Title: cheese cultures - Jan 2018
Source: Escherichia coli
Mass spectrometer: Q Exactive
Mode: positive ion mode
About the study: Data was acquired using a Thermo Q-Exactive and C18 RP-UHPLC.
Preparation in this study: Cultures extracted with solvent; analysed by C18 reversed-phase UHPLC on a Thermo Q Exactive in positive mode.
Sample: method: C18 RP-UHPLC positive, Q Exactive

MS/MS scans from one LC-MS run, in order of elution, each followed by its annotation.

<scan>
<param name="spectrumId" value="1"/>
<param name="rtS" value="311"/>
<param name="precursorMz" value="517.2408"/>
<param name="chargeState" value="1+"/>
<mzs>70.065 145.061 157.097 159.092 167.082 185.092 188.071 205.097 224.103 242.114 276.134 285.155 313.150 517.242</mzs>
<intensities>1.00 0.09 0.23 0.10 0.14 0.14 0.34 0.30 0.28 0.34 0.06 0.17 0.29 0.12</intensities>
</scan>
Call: Likely formula C24H32N6O7 ([M+H]+, ion C24H33N6O7+). Class: Polypeptides. Estimated probability 0.98.
Peaks:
70.065: C4H8N+
145.061: C5H9N2O3+
157.097: C7H13N2O2+
159.092: C10H11N2+
167.082: C8H11N2O2+
185.092: C8H13N2O3+
188.071: C11H10NO2+
205.097: C11H13N2O2+
224.103: C10H14N3O3+
242.114: C10H16N3O4+
276.134: C14H18N3O3+
285.155: C12H21N4O4+
313.150: C13H21N4O5+
517.242: C24H33N6O7+ precursor
Structure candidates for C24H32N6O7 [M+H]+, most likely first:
0.23 CC(NC(=O)CNC(=O)C(CO)NC(=O)C1CCCN1)C(=O)NC(Cc1c[nH]c2ccccc12)C(=O)O (in silico)
0.77 something else

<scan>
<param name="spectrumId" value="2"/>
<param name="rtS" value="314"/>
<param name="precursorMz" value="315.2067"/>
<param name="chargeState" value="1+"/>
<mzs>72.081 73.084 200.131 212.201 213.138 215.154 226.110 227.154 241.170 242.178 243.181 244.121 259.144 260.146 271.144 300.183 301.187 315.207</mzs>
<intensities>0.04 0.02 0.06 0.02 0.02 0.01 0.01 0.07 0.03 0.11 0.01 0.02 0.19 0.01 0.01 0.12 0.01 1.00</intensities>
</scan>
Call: The ion is C19H27N2O2+. Estimated probability 0.99.
Peaks:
72.081: C4H10N+
200.131: C13H16N2+•
213.138: C14H17N2+
215.154: C14H19N2+
227.154: C15H19N2+ (loss of C4H8O2)
241.170: C16H21N2+ (loss of C3H6O2)
242.178: C16H22N2+•
244.121: C14H16N2O2+•
259.144: C15H19N2O2+ (loss of C4H8)
271.144: C16H19N2O2+ (loss of C3H8)
300.183: C18H24N2O2+•
315.207: C19H27N2O2+ precursor

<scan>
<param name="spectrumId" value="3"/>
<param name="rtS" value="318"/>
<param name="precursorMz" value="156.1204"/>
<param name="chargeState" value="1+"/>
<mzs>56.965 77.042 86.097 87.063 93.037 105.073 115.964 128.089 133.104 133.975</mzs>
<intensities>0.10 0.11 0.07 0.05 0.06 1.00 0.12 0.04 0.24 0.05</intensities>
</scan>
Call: Unknown.

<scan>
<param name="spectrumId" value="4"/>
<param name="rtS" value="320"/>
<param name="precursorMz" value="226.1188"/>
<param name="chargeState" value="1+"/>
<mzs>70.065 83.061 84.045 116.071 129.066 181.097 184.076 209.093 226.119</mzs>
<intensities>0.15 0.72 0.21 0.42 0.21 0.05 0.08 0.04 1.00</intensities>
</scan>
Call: Likely formula C10H15N3O3 ([M+H]+, ion C10H16N3O3+). Class: Carboxylic acids and derivatives. Estimated probability 0.96.
Peaks:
70.065: C4H8N+
83.061: C4H7N2+
84.045: C4H6NO+
116.071: C5H10NO2+
129.066: C5H9N2O2+ (loss of C5H7NO)
181.097: C9H13N2O2+ (loss of CH3NO)
209.093: C10H13N2O3+ (loss of NH3)
226.119: C10H16N3O3+ precursor
Structure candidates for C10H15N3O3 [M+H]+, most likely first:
0.17 NC1=NC(C(=O)N2CCCC2C(=O)O)CC1 (in silico)
0.83 something else

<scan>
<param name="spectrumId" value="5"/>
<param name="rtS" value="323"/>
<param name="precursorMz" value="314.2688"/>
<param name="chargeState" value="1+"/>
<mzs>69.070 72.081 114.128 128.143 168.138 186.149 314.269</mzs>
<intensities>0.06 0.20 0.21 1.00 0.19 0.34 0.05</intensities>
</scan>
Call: The ion is C18H36NO3+. Estimated probability 0.99.
Peaks:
69.070: C5H9+
72.081: C4H10N+
114.128: C7H16N+
128.143: C8H18N+
168.138: C10H18NO+
186.149: C10H20NO2+
314.269: C18H36NO3+ precursor

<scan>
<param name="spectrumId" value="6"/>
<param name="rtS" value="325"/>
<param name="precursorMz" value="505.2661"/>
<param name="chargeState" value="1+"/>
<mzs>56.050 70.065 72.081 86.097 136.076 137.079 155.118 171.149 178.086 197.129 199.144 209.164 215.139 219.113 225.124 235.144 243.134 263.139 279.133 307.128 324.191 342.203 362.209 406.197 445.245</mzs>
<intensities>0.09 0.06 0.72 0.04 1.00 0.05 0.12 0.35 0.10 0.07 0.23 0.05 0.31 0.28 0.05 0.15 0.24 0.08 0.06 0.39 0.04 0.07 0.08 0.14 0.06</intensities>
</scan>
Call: Likely formula C25H36N4O7 ([M+H]+, ion C25H37N4O7+). Estimated probability 0.96.
Peaks:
56.050: C3H6N+
70.065: C4H8N+
72.081: C4H10N+
86.097: C5H12N+
136.076: C8H10NO+
155.118: C8H15N2O+
171.149: C9H19N2O+
178.086: C10H12NO2+
197.129: C10H17N2O2+
199.144: C10H19N2O2+
209.164: C12H21N2O+
215.139: C10H19N2O3+
219.113: C12H15N2O2+
225.124: C11H17N2O3+
235.144: C13H19N2O2+
243.134: C11H19N2O4+
263.139: C14H19N2O3+
279.133: C14H19N2O4+
307.128: C15H19N2O5+
324.191: C16H26N3O4+
342.203: C16H28N3O5+
406.197: C20H28N3O6+ (loss of C5H9NO)
445.245: C23H33N4O5+ (loss of C2H4O2)
Structure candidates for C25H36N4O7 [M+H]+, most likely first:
0.15 CC(=O)OC(C)C1NC(=O)C(Cc2ccc(O)cc2)NC(=O)C(C(C)C)NC(=O)C(C(C)C)NC1=O (in silico)
0.85 something else

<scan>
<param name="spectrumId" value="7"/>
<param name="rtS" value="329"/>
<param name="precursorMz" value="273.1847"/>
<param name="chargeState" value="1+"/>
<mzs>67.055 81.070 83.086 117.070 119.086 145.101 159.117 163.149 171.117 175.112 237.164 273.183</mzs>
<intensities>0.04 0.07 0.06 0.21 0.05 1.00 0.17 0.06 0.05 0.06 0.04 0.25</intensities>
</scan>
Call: The ion is C18H25O2+. Estimated probability 0.99.
Peaks:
67.055: C5H7+
81.070: C6H9+
83.086: C6H11+
117.070: C9H9+
119.086: C9H11+
145.101: C11H13+
159.117: C12H15+
163.149: C12H19+
171.117: C13H15+
175.112: C12H15O+ (loss of C6H10O)
237.164: C18H21+ (loss of 2 H2O)
273.183: C18H25O2+ precursor

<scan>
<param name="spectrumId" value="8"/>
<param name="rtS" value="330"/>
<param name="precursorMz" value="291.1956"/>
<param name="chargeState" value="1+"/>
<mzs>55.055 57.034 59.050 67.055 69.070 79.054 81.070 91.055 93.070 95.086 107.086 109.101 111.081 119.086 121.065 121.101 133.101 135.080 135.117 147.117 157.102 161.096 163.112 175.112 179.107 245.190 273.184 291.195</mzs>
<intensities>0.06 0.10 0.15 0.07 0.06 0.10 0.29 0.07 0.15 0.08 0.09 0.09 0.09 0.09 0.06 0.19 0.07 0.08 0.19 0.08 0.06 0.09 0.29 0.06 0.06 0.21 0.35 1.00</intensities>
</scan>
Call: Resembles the [M+H-2H2O]+ spectrum of FA 18:2;O3 (m/z 293.2111); the precursor differs by -H2. That gives C18H27O3+. The formula is firmer than the structure.
Peaks:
55.055: C4H7+
67.055: C5H7+
69.070: C5H9+
79.054: C6H7+
81.070: C6H9+
91.055: C7H7+
93.070: C7H9+
95.086: C7H11+
107.086: C8H11+
109.101: C8H13+
119.086: C9H11+
121.065: C8H9O+
121.101: C9H13+
133.101: C10H13+
135.080: C9H11O+
135.117: C10H15+
147.117: C11H15+
157.102: C12H13+
161.096: C11H13O+
163.112: C11H15O+
245.190: C17H25O+ (loss of CH2O2)
273.184: C18H25O2+ (loss of H2O)
291.195: C18H27O3+ precursor
